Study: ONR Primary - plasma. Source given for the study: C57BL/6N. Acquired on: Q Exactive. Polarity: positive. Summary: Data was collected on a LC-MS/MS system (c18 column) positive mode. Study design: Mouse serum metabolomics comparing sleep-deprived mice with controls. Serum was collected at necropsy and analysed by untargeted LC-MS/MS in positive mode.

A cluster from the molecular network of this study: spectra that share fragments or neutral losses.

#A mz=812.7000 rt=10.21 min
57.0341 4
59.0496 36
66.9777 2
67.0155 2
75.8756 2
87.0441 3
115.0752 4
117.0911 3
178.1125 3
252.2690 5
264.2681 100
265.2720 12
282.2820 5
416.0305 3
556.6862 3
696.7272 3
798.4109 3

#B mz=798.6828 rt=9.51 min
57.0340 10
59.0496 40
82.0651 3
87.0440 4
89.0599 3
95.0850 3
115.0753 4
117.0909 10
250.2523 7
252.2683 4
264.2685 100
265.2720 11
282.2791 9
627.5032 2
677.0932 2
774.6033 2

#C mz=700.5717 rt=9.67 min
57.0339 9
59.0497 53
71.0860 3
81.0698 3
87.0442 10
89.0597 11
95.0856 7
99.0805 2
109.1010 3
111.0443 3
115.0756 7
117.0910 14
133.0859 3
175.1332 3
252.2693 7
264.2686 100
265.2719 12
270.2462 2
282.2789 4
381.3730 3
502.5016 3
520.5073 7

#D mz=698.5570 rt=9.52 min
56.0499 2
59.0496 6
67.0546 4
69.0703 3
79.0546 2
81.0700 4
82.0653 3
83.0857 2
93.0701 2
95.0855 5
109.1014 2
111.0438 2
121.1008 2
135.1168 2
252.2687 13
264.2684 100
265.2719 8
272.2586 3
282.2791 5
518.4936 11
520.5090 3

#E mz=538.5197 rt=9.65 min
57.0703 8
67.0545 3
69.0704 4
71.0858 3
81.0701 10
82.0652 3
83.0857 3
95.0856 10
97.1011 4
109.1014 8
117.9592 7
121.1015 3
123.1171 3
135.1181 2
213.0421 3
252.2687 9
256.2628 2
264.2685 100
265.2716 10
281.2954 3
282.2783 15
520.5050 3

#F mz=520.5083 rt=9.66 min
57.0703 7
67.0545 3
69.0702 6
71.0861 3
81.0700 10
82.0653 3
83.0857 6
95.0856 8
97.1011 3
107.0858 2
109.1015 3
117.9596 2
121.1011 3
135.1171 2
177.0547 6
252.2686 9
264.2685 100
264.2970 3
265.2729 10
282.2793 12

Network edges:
D - F: 178.0487 (+C6H10O6)
D - E: 160.0374 (+C6H8O5)
C - D: 2.0146 (+H2)
B - D: 100.1258 (+C7H16)
A - D: 114.1430 (+C8H18)

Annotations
D: [M+H]+ of HexCer 18:1;O2/16:1, C40H75NO8 (rule-based lipid annotation).
F: Peaks explained: 282.2793 C18H36NO+, 264.2685 C18H34N+, 252.2686 C17H34N+, 95.0856 C7H11+, 81.0700 C6H9+, 57.0703 C4H9+. ceramide; Cer 18:1;O2/16:0; C34H67NO3; [M+H-H2O]+.
E: Head-group and chain ions give ceramide: Cer 18:1;O2/16:0, C34H67NO3, [M+H]+.
C: Fragments are those of a hexosylceramide. Mass fits HexCer 18:1;O2/16:0, C40H77NO8, as [M+H]+.
B: Level 3: HexCer 18:1;O2/23:0 | C47H91NO8 | [M+H]+.
A: HexCer 18:1;O2/24:0, C48H93NO8, [M+H]+; hexosylceramide by its class-specific fragments.
